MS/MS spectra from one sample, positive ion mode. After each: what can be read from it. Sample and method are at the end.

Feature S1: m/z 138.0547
m/z 138.055 (100) precursor; m/z 110.060 (66) C6H8NO+ loss of CO; m/z 82.073 (15); m/z 96.089 (15); m/z 95.060 (14); m/z 81.070 (13); m/z 114.971 (12); m/z 96.044 (11) C5H6NO+ loss of C2H2O; m/z 121.028 (6) C7H5O2+ loss of NH3; m/z 69.033 (5) C4H5O+ loss of C3H3NO; m/z 95.085 (5); m/z 68.050 (5) C4H6N+ loss of C3H2O2; m/z 94.073 (4); m/z 60.893 (3)
What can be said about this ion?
Ion formula C7H8NO2+; adduct and structure open. Eluted at 241 s.

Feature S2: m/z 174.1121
m/z 174.112 (100) precursor; m/z 114.055 (56) C5H8NO2+ loss of C3H8O; m/z 156.065 (42); m/z 128.070 (36) C6H10NO2+ loss of C2H6O; m/z 156.102 (32) C8H14NO2+ loss of H2O; m/z 128.107 (26) C7H14NO+ loss of CH2O2; m/z 86.060 (24) C4H8NO+ loss of C4H8O2; m/z 132.065 (23) C5H10NO3+ loss of C3H6; m/z 110.096 (14) C7H12N+ loss of CH2O2 + H2O; m/z 116.070 (13) C5H10NO2+ loss of C3H6O; m/z 84.045 (7) C4H6NO+ loss of C4H10O2; m/z 98.060 (7) C5H8NO+ loss of C3H8O2; m/z 132.081 (7); m/z 68.050 (5) C4H6N+; m/z 102.053 (4); m/z 110.060 (4) C6H8NO+ loss of C2H8O2; m/z 69.897 (3)
Annotation?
C8H16NO3+; most likely C8H15NO3 as [M+H]+. No structure assigned. Likely class: Carboxylic acids and derivatives. Eluted at 238 s.

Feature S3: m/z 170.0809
m/z 170.081 (100) precursor; m/z 126.054 (12) C6H8NO2+ loss of C2H4O; m/z 152.070 (8) C8H10NO2+ loss of H2O; m/z 99.055 (5); m/z 142.050 (4) C6H8NO3+ loss of C2H4; m/z 92.049 (3) C6H6N+ loss of C2H6O3; m/z 93.057 (3) C6H7N+•; m/z 96.044 (3) C5H6NO+ loss of C3H6O2; m/z 113.963 (2); m/z 126.091 (2) C7H12NO+ loss of CO2; m/z 136.852 (2)
What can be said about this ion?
Ion formula C8H12NO3+; adduct and structure open. Eluted at 240 s.
Chance of each structure for C8H11NO3 [M+H]+: 0.26 3-hydroxy-1-(2-hydroxyethyl)-2-methylpyridin-4-one, Cc1c(O)c(=O)ccn1CCO; 0.05 Melanoxadin, CC(O)C(O)C=Cc1cocn1; 0.69 none of these

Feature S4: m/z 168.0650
m/z 150.055 (100) C8H8NO2+ loss of H2O; m/z 168.065 (87) precursor; m/z 96.044 (21) C5H6NO+ loss of C3H4O2; m/z 122.060 (14) C7H8NO+ loss of CH2O2; m/z 126.055 (6) C6H8NO2+ loss of C2H2O; m/z 105.963 (5); m/z 140.071 (4); m/z 139.982 (3); m/z 116.966 (3); m/z 73.065 (3); m/z 162.033 (2); m/z 144.959 (2); m/z 151.086 (2); m/z 122.068 (2); m/z 79.985 (2); m/z 98.060 (2); m/z 74.924 (2)
What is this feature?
Ion formula C8H10NO3+; adduct and structure open. Eluted at 235 s.

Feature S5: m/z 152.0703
m/z 152.070 (100) precursor; m/z 110.060 (27) C6H8NO+ loss of C2H2O; m/z 134.060 (6) C8H8NO+ loss of H2O; m/z 107.960 (5); m/z 108.080 (5) C7H10N+ loss of CO2; m/z 124.076 (4) C7H10NO+ loss of CO; m/z 59.073 (3); m/z 108.044 (3) C6H6NO+ loss of C2H4O; m/z 106.064 (2) C7H8N+ loss of CH2O2; m/z 51.965 (2); m/z 65.016 (2)
Identity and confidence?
Ion formula C8H10NO2+; adduct and structure open. Eluted at 245 s.

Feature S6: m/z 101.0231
m/z 73.028 (100) C3H5O2+ loss of CO; m/z 55.018 (58) C3H3O+ loss of CH2O2; m/z 101.023 (18) precursor; m/z 83.085 (12); m/z 55.055 (9); m/z 73.065 (8); m/z 59.049 (4); m/z 91.039 (4); m/z 69.034 (1)
What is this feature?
Ion formula C4H5O3+; adduct and structure open. Eluted at 244 s.
Chance of each structure for C4H6O4 [M+H-H2O]+: 0.30 Succinic acid, O=C(O)CCC(=O)O; 0.06 Methylmalonic acid, CC(C(=O)O)C(=O)O; 0.64 none of these

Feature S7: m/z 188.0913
m/z 188.091 (100) precursor; m/z 142.086 (97) C7H12NO2+ loss of CH2O2; m/z 130.086 (78) C6H12NO2+ loss of C2H2O2; m/z 128.070 (33) C6H10NO2+ loss of C2H4O2; m/z 112.075 (19) C6H10NO+ loss of C2H4O3; m/z 170.081 (15) C8H12NO3+ loss of H2O; m/z 142.122 (14); m/z 60.045 (13) C2H6NO+; m/z 146.081 (12) C6H12NO3+ loss of C2H2O; m/z 153.054 (11) C8H9O3+ loss of H2O + NH3; m/z 152.071 (8) C8H10NO2+ loss of 2 H2O; m/z 170.045 (7); m/z 84.044 (7) C4H6NO+; m/z 89.025 (6); m/z 142.050 (6) C6H8NO3+ loss of C2H6O; m/z 103.967 (5); m/z 83.049 (5) C5H7O+
Best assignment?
C8H14NO4+; most likely C8H13NO4 as [M+H]+. No structure assigned. Likely class: Carboxylic acids and derivatives. Eluted at 242 s.

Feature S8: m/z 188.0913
m/z 142.086 (100) C7H12NO2+ loss of CH2O2; m/z 188.092 (90) precursor; m/z 142.122 (21); m/z 153.054 (13) C8H9O3+ loss of H2O + NH3; m/z 170.081 (12) C8H12NO3+ loss of H2O; m/z 96.081 (10) C6H10N+ loss of C2H4O4; m/z 128.070 (9) C6H10NO2+ loss of C2H4O2; m/z 171.065 (8) C8H11O4+ loss of NH3; m/z 84.044 (7) C4H6NO+; m/z 152.070 (7) C8H10NO2+ loss of 2 H2O; m/z 146.081 (7) C6H12NO3+ loss of C2H2O; m/z 60.045 (6) C2H6NO+; m/z 88.022 (6); m/z 170.045 (4); m/z 110.060 (4) C6H8NO+ loss of C2H6O3; m/z 123.985 (3); m/z 84.056 (3); m/z 163.981 (3)
Identity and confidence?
C8H14NO4+; most likely C8H13NO4 as [M+H]+. No structure assigned. Eluted at 236 s.

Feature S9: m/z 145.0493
m/z 99.044 (100) C5H7O2+ loss of CH2O2; m/z 127.039 (30) C6H7O3+ loss of H2O; m/z 116.966 (30); m/z 145.050 (29) precursor; m/z 71.049 (26) C4H7O+ loss of C2H2O3; m/z 99.092 (12); m/z 121.966 (11); m/z 81.033 (7) C5H5O+ loss of CH2O2 + H2O; m/z 122.019 (7); m/z 85.028 (5) C4H5O2+ loss of C2H4O2; m/z 99.099 (5); m/z 53.039 (5) C4H5+ loss of C2H4O4; m/z 74.060 (5); m/z 57.034 (5) C3H5O+ loss of C3H4O3; m/z 83.012 (5) C4H3O2+ loss of C2H6O2; m/z 86.060 (4); m/z 84.960 (3); m/z 98.096 (3); m/z 126.955 (3); m/z 117.102 (3); m/z 71.013 (2); m/z 69.033 (2); m/z 72.081 (2); m/z 102.970 (2); m/z 103.057 (2); m/z 55.018 (2)
What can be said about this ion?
Ion formula C6H9O4+; adduct and structure open. Eluted at 239 s.

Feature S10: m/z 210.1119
m/z 210.112 (100) precursor; m/z 110.060 (25) C6H8NO+; m/z 101.060 (12) C5H9O2+; m/z 55.054 (3) C4H7+; m/z 83.049 (3) C5H7O+; m/z 164.070 (2) C9H10NO2+ loss of C2H6O; m/z 175.075 (1) C11H11O2+ loss of H2O + NH3; m/z 177.152 (1); m/z 95.132 (1)
Annotation?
Ion formula C11H16NO3+; adduct and structure open. Eluted at 244 s.

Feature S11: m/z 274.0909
m/z 130.050 (100) C5H8NO3+; m/z 117.055 (41) C5H9O3+; m/z 274.093 (37) precursor; m/z 99.044 (25) C5H7O2+; m/z 81.033 (22) C5H5O+; m/z 210.075 (19) C10H12NO4+ loss of CH2O2 + H2O; m/z 228.086 (19) C10H14NO5+ loss of CH2O2; m/z 256.128 (10); m/z 256.081 (10) C11H14NO6+ loss of H2O; m/z 238.068 (8); m/z 84.044 (8) C4H6NO+; m/z 228.133 (6); m/z 97.028 (5) C5H5O2+; m/z 226.073 (4); m/z 104.002 (4); m/z 78.919 (4); m/z 92.083 (4)
Annotation?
Ion formula C11H16NO7+; adduct and structure open. Eluted at 234 s.

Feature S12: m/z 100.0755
m/z 100.076 (100) precursor; m/z 72.044 (22) C3H6NO+ loss of C2H4; m/z 58.065 (19) C3H8N+ loss of C2H2O; m/z 56.050 (14) C3H6N+ loss of C2H4O; m/z 58.998 (9); m/z 55.055 (9) C4H7+ loss of CH3NO; m/z 72.081 (8) C4H10N+ loss of CO; m/z 77.008 (7); m/z 82.014 (6); m/z 57.935 (5); m/z 82.065 (4) C5H8N+ loss of H2O; m/z 55.018 (3) C3H3O+ loss of C2H7N; m/z 82.029 (3); m/z 83.086 (3); m/z 59.049 (2) C3H7O+ loss of C2H3N; m/z 56.965 (2)
What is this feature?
Ion formula C5H10NO+; adduct and structure open. Eluted at 239 s.

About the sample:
Species: Homo sapiens
Sample metadata: method: LC-MS/MS positive, data-dependent MS2 setting IE2; extract: wet; material: stool; treatment: vegan diet
Project: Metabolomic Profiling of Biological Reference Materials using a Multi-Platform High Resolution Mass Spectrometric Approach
Keywords: Metabolomics, Biofluid
MassIVE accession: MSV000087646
